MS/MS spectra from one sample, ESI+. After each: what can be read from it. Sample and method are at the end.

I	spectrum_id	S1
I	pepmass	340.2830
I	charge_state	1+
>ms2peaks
55.0545 : 0.13 = C4H7+
57.0701 : 0.14 = C4H9+
60.0445 : 0.20 = C2H6NO+
62.0601 : 0.19 = C2H8NO+
67.0542 : 0.22 = C5H7+
69.0698 : 0.32 = C5H9+
81.0697 : 0.38 = C6H9+
83.0854 : 0.34 = C6H11+
95.0854 : 0.41 = C7H11+
97.1010 : 0.29 = C7H13+
109.1010 : 0.25 = C8H13+
111.1165 : 0.12 = C8H15+
121.1010 : 0.20 = C9H13+
123.1166 : 0.14 = C9H15+
135.1165 : 0.17 = C10H15+
149.1322 : 0.14 = C11H17+ (loss of C9H21NO3)
245.2259 : 0.13 = C18H29+ (loss of C2H9NO3)
263.2364 : 0.26 = C18H31O+ (loss of C2H7NO2)
280.2629 : 1.00 = C18H34NO+ (loss of C2H4O2)
298.2733 : 0.38 = C18H36NO2+ (loss of C2H2O)
323.2573 : 0.20 = C20H35O3+ (loss of NH3)
340.2839 : 0.90 = C20H38NO3+ precursor
-> The ion is C20H38NO3+. (p = 1.00). RT = 7.6 min

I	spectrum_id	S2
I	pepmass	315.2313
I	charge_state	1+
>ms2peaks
57.0701 : 0.19 = C4H9+
69.0698 : 1.00 = C5H9+
81.0697 : 0.05 = C6H9+
83.0854 : 0.28 = C6H11+
93.0698 : 0.05 = C7H9+
95.0854 : 0.05 = C7H11+
107.0853 : 0.05 = C8H11+
125.1322 : 0.17 = C9H17+ (loss of C12H14O2)
149.1322 : 0.09 = C11H17+ (loss of C10H14O2)
191.1064 : 0.07 = C12H15O2+ (loss of C9H16)
245.1532 : 0.07 = C16H21O2+ (loss of C5H10)
315.2309 : 0.21 = C21H31O2+ precursor
-> The ion is C21H31O2+. (p = 1.00). RT = 7.6 min

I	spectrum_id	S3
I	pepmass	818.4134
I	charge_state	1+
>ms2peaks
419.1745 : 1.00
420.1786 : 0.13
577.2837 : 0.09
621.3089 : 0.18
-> No annotation. RT = 7.6 min

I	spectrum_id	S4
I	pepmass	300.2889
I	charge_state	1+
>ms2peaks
57.0701 : 0.06 = C4H9+
62.0601 : 1.00 = C2H8NO+
71.0855 : 0.05 = C5H11+
283.2621 : 0.12 = C18H35O2+ (loss of NH3)
300.2890 : 0.23 = C18H38NO2+ precursor
-> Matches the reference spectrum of Palmitoylethanolamide. Formula C18H37NO2, ion [M+H]+, structure CCCCCCCCCCCCCCCC(=O)NCCO. Shorthand NAE 16:0. The spectrum does not place double bonds or branches. RT = 7.6 min

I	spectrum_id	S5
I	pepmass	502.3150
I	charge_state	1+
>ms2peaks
57.0701 : 0.04
85.0646 : 0.11 = C5H9O+
91.0540 : 0.06 = C7H7+
109.0646 : 0.04 = C7H9O+
111.0802 : 0.09
127.0750 : 0.06
133.1009 : 1.00 = C10H13+
134.1042 : 0.06
149.0958 : 0.29 = C10H13O+
153.0906 : 0.10 = C9H13O2+
171.1012 : 0.21 = C9H15O3+
189.1117 : 0.17 = C9H17O4+
-> [M+NH4]+ of C29H40O6; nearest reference C(O)C(O)C1OC(c2ccc(CCC)cc2)OC2C(CCC)OC(c3ccc(CCC)cc3)OC12, or a close isomer. RT = 7.6 min

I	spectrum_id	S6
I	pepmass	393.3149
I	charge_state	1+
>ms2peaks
57.0701 : 0.31 = C4H9+
69.0698 : 1.00 = C5H9+
71.0854 : 0.18 = C5H11+
83.0854 : 0.33 = C6H11+
89.0595 : 0.30
95.0854 : 0.14 = C7H11+
109.1010 : 0.20 = C8H13+
133.0857 : 0.14
149.0230 : 0.30
150.0264 : 0.17
157.1008 : 0.18 = C12H13+
175.1115 : 0.16 = C12H15O+
182.1176 : 0.14
195.1222 : 0.29
249.1632 : 0.37 = C19H21+ (loss of C9H20O)
250.1697 : 0.14
251.1787 : 0.23 = C19H23+ (loss of C9H18O)
267.1736 : 0.26 = C19H23O+ (loss of C9H18)
268.1786 : 0.22
291.2102 : 0.15 = C22H27+ (loss of C6H14O)
375.3038 : 0.70 = C28H39+ (loss of H2O)
393.3153 : 0.78 = C28H41O+ precursor
-> The ion is C28H41O+. (p = 0.96). RT = 7.6 min

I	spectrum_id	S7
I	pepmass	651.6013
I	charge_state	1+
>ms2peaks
62.0601 : 1.00 = C2H8NO+
184.0730 : 0.06
308.2940 : 0.04 = C20H38NO+
309.2777 : 0.09 = C20H37O2+
326.3045 : 0.97 = C20H40NO2+
327.3077 : 0.10
354.0619 : 0.09
355.0688 : 0.04
433.0995 : 0.05
477.1256 : 0.06
-> The ion is C40H79N2O4+. (p = 1.00). RT = 7.6 min

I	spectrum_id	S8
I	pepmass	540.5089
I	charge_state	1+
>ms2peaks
113.0957 : 0.04 = C7H13O+
170.1535 : 1.00 = C10H20NO+
171.1570 : 0.04
354.3356 : 0.05 = C22H44NO2+ (loss of C10H22N2O)
540.5085 : 0.79 = C32H66N3O3+ precursor
-> Ion formula probably C32H66N3O3+. (p = 0.61). RT = 7.7 min

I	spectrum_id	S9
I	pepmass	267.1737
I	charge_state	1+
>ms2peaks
81.0698 : 0.01 = C6H9+ (loss of C13H14O)
95.0853 : 0.01 = C7H11+ (loss of C12H12O)
97.0646 : 0.02 = C6H9O+ (loss of C13H14)
121.1009 : 0.01 = C9H13+ (loss of C10H10O)
155.0852 : 0.01 = C12H11+ (loss of C7H12O)
171.1164 : 0.02 = C13H15+ (loss of C6H8O)
173.0957 : 0.02 = C12H13O+ (loss of C7H10)
183.1166 : 0.02 = C14H15+ (loss of C5H8O)
223.1476 : 0.20 = C17H19+ (loss of C2H4O)
224.1509 : 0.02
249.1634 : 0.02 = C19H21+ (loss of H2O)
267.1737 : 1.00 = C19H23O+ precursor
-> The ion is C19H23O+. (p = 0.99). RT = 7.7 min

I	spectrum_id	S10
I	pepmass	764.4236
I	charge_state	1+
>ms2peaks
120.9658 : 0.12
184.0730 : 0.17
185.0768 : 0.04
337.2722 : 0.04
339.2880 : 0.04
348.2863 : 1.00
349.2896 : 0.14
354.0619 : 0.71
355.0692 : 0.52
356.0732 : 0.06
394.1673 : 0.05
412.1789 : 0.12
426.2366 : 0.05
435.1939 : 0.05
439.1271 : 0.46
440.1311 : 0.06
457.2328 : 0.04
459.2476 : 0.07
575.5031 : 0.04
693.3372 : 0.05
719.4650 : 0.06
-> No confident match or formula. RT = 7.7 min

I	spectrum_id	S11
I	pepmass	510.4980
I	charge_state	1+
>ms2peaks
127.1114 : 0.04 = C8H15O+
184.1691 : 1.00 = C11H22NO+
185.1725 : 0.05
310.3095 : 0.09 = C20H40NO+
510.4979 : 0.90 = C31H64N3O2+ precursor
-> Likely formula C31H63N3O2 ([M+H]+, ion C31H64N3O2+). Class: Fatty Acyls. (p = 0.98). RT = 7.7 min.
Structure candidates for C31H63N3O2 [M+H]+, most likely first: CCCCCCCCCCCCCCCC(=O)NCCCCNCCCNC(=O)CCCCCCC (in silico), p=0.20 | not listed, p=0.80

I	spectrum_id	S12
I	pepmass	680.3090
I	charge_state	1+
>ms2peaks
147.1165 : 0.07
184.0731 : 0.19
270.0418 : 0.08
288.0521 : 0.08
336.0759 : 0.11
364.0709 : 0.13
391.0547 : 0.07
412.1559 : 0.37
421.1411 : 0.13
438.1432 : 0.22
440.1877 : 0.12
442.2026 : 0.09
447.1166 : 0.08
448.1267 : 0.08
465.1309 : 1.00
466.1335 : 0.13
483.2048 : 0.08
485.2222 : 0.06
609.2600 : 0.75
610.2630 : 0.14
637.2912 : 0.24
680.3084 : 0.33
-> No annotation. RT = 7.7 min

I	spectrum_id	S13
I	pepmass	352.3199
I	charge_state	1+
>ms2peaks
57.0701 : 0.15 = C4H9+
67.0542 : 0.45 = C5H7+
69.0698 : 0.30 = C5H9+
72.0443 : 0.14 = C3H6NO+
81.0698 : 0.80 = C6H9+
83.0854 : 0.28 = C6H11+
90.0548 : 0.31 = C3H8NO2+
93.0698 : 0.15 = C7H9+
95.0854 : 0.91 = C7H11+
97.1011 : 0.20 = C7H13+
107.0853 : 0.14 = C8H11+
109.1010 : 0.52 = C8H13+
121.1010 : 0.21 = C9H13+
123.1166 : 0.29 = C9H15+
135.1165 : 0.17 = C10H15+
137.1322 : 0.15 = C10H17+
261.2209 : 0.14
306.2784 : 0.57 = C20H36NO+ (loss of C2H6O)
317.2833 : 0.15 = C22H37O+ (loss of H2O + NH3)
335.2936 : 1.00 = C22H39O2+ (loss of NH3)
336.2966 : 0.17
352.3203 : 0.30 = C22H42NO2+ precursor
-> The ion is C22H42NO2+. (p = 0.92). RT = 7.7 min

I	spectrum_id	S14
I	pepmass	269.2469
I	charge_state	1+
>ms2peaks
55.0544 : 0.19 = C4H7+
57.0701 : 0.41 = C4H9+
67.0542 : 0.21 = C5H7+
69.0698 : 0.57 = C5H9+
71.0854 : 0.29 = C5H11+ (loss of C12H22O2)
81.0697 : 0.48 = C6H9+ (loss of C11H24O2)
83.0853 : 0.65 = C6H11+ (loss of C11H22O2)
93.0697 : 0.24 = C7H9+ (loss of C10H24O2)
95.0854 : 0.47 = C7H11+ (loss of C10H22O2)
97.0646 : 0.25 = C6H9O+ (loss of C11H24O)
97.1010 : 0.57 = C7H13+ (loss of C10H20O2)
107.0853 : 0.33 = C8H11+ (loss of C9H22O2)
109.1010 : 0.31 = C8H13+ (loss of C9H20O2)
111.0802 : 0.20 = C7H11O+ (loss of C10H22O)
111.1166 : 0.22 = C8H15+ (loss of C9H18O2)
121.1009 : 0.51 = C9H13+ (loss of C8H20O2)
123.1166 : 0.23 = C9H15+ (loss of C8H18O2)
135.1166 : 0.63 = C10H15+ (loss of C7H18O2)
149.1322 : 0.45
163.1477 : 0.26
219.2103 : 1.00 = C16H27+ (loss of CH6O2)
237.2208 : 0.59 = C16H29O+ (loss of CH4O)
-> The ion is C17H33O2+. Class: Fatty Acyls. (p = 1.00). RT = 7.7 min.
Structure candidates for C17H34O3 [M+H-H2O]+, most likely first: methyl 7-hydroxyhexadecanoate, CCCCCCCCCC(O)CCCCCC(=O)OC, p=0.07 | methyl 10-hydroxyhexadecanoate, CCCCCCC(O)CCCCCCCCC(=O)OC, p=0.07 | methyl 8-hydroxyhexadecanoate, CCCCCCCCC(O)CCCCCCC(=O)OC, p=0.06 | methyl 6-hydroxyhexadecanoate, CCCCCCCCCCC(O)CCCCC(=O)OC, p=0.05 | methyl 9-hydroxyhexadecanoate, CCCCCCCC(O)CCCCCCCC(=O)OC, p=0.03 | not listed, p=0.72

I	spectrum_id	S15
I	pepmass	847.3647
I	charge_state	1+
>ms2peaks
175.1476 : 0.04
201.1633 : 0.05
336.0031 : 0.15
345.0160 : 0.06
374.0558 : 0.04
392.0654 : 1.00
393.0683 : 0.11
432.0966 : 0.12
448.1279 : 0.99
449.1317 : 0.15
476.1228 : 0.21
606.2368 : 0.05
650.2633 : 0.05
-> No annotation. RT = 7.8 min

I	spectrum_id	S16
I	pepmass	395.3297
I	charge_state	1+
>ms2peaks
57.0701 : 0.19 = C4H9+
69.0698 : 1.00 = C5H9+
81.0697 : 0.07 = C6H9+
83.0853 : 0.29 = C6H11+
95.0853 : 0.05 = C7H11+
109.1009 : 0.05 = C8H13+
125.1322 : 0.16 = C9H17+
199.1477 : 0.07 = C15H19+ (loss of C13H24O)
211.1476 : 0.09 = C16H19+ (loss of C12H24O)
213.1632 : 0.06 = C16H21+ (loss of C12H22O)
251.1789 : 0.13 = C19H23+ (loss of C9H20O)
253.1946 : 0.09 = C19H25+ (loss of C9H18O)
269.1896 : 0.07 = C19H25O+ (loss of C9H18)
293.2258 : 0.08 = C22H29+ (loss of C6H14O)
307.2415 : 0.05 = C23H31+ (loss of C5H12O)
311.2362 : 0.09 = C22H31O+ (loss of C6H12)
377.3191 : 0.14 = C28H41+ (loss of H2O)
395.3297 : 0.28 = C28H43O+ precursor
-> The ion is C28H43O+. (p = 1.00). RT = 7.8 min

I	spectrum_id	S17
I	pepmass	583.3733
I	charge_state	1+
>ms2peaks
57.0699 : 0.01 = C4H9+
81.0698 : 0.01 = C6H9+
95.0851 : 0.01 = C7H11+
102.0908 : 0.01 = C5H12NO+
109.1011 : 0.01 = C8H13+
151.0720 : 0.01
165.0882 : 0.01 = C8H14NaO2+
180.1378 : 0.03 = C11H18NO+
198.1118 : 0.01 = C10H16NO3+
198.1491 : 0.02 = C11H20NO2+
213.0668 : 0.02
267.1300 : 0.01 = C11H20N2NaO4+
301.1193 : 0.07
325.1176 : 0.01 = C13H22N2NaO4S+
343.1285 : 0.11 = C13H24N2NaO5S+
453.3102 : 0.04 = C23H46N2NaO3S+ (loss of C6H10O3)
509.3004 : 0.01 = C25H46N2NaO5S+ (loss of C4H10O)
565.3635 : 0.01 = C29H54N2NaO5S+ (loss of H2O)
583.3746 : 1.00 = C29H56N2NaO6S+ precursor
-> Likely formula C29H56N2O6S ([M+Na]+, ion C29H56N2NaO6S+). (p = 0.96). RT = 7.8 min.
Structure candidates for C29H56N2O6S [M+Na]+, most likely first: CCCCCCCCCCCCCCCC(O)CC(=O)SCCNC(=O)CCNC(=O)C(O)C(C)(C)CO (in silico), p=0.22 | not listed, p=0.78

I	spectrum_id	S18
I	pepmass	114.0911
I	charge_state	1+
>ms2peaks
55.0181 : 0.01 = C3H3O+ (loss of C3H9N)
67.0291 : 0.01
67.0543 : 0.01 = C5H7+ (loss of CH5NO)
68.0494 : 0.01 = C4H6N+ (loss of C2H6O)
69.0335 : 0.11 = C4H5O+ (loss of C2H7N)
69.0698 : 0.05 = C5H9+ (loss of CH3NO)
70.0368 : 0.01
70.0651 : 0.01 = C4H8N+ (loss of C2H4O)
72.0807 : 0.02 = C4H10N+ (loss of C2H2O)
79.0541 : 0.04 = C6H7+ (loss of H2O + NH3)
86.0598 : 0.01 = C4H8NO+ (loss of C2H4)
86.0961 : 0.01 = C5H12N+ (loss of CO)
96.0805 : 0.04 = C6H10N+ (loss of H2O)
97.0646 : 0.02 = C6H9O+ (loss of NH3)
114.0911 : 1.00 = C6H12NO+ precursor
-> The ion is C6H12NO+. (p = 1.00). RT = 7.8 min

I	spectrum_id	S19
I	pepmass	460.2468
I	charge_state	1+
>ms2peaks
69.0699 : 0.93 = C5H9+
81.0697 : 0.28 = C6H9+
83.0854 : 0.33 = C6H11+
95.0854 : 0.25 = C7H11+
107.0489 : 0.35 = C7H7O+
109.1011 : 0.29 = C8H13+
119.0853 : 0.34 = C9H11+
126.0183 : 0.61 = C5H4NO3+
147.1165 : 0.88 = C11H15+
157.1008 : 0.22 = C12H13+
171.1164 : 0.43 = C13H15+
173.1322 : 0.34 = C13H17+
204.0652 : 1.00 = C11H10NO3+
213.1633 : 0.21 = C16H21+
227.1790 : 0.57 = C17H23+
229.1945 : 0.40 = C17H25+
242.0807 : 0.44 = C14H12NO3+
253.1583 : 0.30 = C18H21O+
255.1745 : 0.21 = C18H23O+
309.1832 : 0.26 = C21H25O2+ (loss of C8H9NO2)
352.1894 : 0.49 = C22H26NO3+ (loss of C7H8O)
354.2055 : 0.70 = C22H28NO3+ (loss of C7H6O)
-> The ion is C29H34NO4+. (p = 0.93). RT = 7.8 min

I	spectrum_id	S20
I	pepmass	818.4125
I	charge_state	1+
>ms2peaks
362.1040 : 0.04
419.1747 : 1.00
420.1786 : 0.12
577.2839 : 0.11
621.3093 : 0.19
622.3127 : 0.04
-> Unknown. RT = 7.8 min

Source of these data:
Species: Alternaria
Acquired on: Q Exactive
Preparation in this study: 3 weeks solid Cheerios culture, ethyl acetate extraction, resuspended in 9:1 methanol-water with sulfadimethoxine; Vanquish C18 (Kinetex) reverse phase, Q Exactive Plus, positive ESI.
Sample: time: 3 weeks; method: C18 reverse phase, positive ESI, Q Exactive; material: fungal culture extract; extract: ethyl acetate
Study: Chemical and Genetic Fungal Diversity
